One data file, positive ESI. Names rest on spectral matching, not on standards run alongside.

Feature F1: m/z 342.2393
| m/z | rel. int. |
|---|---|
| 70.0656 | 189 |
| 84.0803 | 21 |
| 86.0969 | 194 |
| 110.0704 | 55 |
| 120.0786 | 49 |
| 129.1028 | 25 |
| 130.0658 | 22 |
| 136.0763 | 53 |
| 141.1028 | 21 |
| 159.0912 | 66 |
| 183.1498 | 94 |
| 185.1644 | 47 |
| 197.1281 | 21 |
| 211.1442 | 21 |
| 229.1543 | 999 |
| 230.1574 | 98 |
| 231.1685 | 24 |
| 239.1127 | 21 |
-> Formula C17H31N3O4, ion [M+H]+. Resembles diprotin A (CCC(C)C(N)C(=O)N1CCCC1C(=O)NC(C(=O)O)C(C)CC) but not peak for peak; possibly an isomer. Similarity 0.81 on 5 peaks. RT = 3.2 min.
Assigned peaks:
  70.0656 C4H8N+
  86.0969 C5H12N+
  183.1498 C10H19N2O+ loss of C7H13NO3
  211.1442 C11H19N2O2+ loss of C6H13NO2
  229.1543 C11H21N2O3+ loss of C6H11NO

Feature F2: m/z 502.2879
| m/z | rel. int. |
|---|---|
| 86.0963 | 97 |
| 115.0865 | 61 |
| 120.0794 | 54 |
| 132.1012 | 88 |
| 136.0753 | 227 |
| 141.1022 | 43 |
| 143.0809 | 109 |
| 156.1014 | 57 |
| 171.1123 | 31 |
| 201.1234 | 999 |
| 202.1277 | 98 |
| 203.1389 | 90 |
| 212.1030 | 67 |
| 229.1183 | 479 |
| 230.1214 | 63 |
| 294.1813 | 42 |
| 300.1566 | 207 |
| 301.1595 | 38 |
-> C22H40N5O8+; most likely C22H39N5O8 as [M+H]+. No structure assigned. Confidence 0.91. RT = 3.2 min.
Assigned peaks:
  86.0963 C5H12N+
  115.0865 C5H11N2O+
  132.1012 C6H14NO2+
  136.0753 C8H10NO+
  141.1022 C7H13N2O+
  143.0809 C6H11N2O2+
  156.1014 C8H14NO2+
  201.1234 C9H17N2O3+
  203.1389 C9H19N2O3+
  212.1030 C9H14N3O3+
  229.1183 C10H17N2O4+
  294.1813 C15H24N3O3+
  300.1566 C15H24O6+•

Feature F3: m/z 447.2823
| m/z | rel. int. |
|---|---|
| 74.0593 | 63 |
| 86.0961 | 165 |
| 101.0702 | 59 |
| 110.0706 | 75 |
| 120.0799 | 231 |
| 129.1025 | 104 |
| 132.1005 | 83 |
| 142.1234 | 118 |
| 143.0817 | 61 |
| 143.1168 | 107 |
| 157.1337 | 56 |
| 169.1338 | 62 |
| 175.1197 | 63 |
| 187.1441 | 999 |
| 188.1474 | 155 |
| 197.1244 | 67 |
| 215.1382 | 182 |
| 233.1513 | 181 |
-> C20H39N4O7+; most likely C20H38N4O7 as [M+H]+. No structure assigned. Confidence 0.95. RT = 3.2 min.
Assigned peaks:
  74.0593 C3H8NO+
  86.0961 C5H12N+
  101.0702 C4H9N2O+
  110.0706 C5H8N3+
  143.0817 C6H11N2O2+
  143.1168 C7H15N2O+
  157.1337 C8H17N2O+
  169.1338 C9H17N2O+
  187.1441 C9H19N2O2+
  197.1244 C5H17N4O4+
  215.1382 C10H19N2O3+
  233.1513 C13H19N3O+•

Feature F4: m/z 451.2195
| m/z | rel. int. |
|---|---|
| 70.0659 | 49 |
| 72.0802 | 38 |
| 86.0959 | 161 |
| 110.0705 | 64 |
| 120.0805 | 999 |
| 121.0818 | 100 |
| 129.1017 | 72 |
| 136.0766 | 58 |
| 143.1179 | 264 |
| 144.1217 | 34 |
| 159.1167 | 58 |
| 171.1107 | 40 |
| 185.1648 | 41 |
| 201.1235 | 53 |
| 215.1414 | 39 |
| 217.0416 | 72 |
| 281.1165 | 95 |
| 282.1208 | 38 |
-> C21H31N4O7+; most likely C21H30N4O7 as [M+H]+. No structure assigned. Class: Polypeptides. Confidence 0.93. RT = 3.3 min.
Assigned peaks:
  70.0659 C4H8N+
  86.0959 C5H12N+
  110.0705 C5H8N3+
  143.1179 C7H15N2O+
  159.1167 C12H15+
  185.1648 C10H21N2O+
  201.1235 C9H17N2O3+
  281.1165 C18H17O3+ loss of C3H14N4O4

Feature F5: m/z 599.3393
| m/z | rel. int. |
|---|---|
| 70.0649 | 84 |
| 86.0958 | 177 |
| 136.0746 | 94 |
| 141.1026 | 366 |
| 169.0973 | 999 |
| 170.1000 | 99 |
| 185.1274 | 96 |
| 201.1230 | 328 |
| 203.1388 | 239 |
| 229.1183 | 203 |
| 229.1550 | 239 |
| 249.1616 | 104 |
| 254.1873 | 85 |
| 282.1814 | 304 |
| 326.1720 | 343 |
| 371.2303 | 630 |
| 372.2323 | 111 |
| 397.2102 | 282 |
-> C27H47N6O9+; most likely C27H46N6O9 as [M+H]+. No structure assigned. Class: Polypeptides. Confidence 0.96. RT = 3.3 min.
Assigned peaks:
  70.0649 C4H8N+
  86.0958 C5H12N+
  136.0746 C8H10NO+
  141.1026 C7H13N2O+
  169.0973 C8H13N2O2+
  185.1274 C9H17N2O2+
  201.1230 C9H17N2O3+
  203.1388 C9H19N2O3+
  229.1550 C11H21N2O3+
  282.1814 C14H24N3O3+
  397.2102 C20H31NO7+•

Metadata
Organism or sample type: Mus musculus
Acquired on: impact
Study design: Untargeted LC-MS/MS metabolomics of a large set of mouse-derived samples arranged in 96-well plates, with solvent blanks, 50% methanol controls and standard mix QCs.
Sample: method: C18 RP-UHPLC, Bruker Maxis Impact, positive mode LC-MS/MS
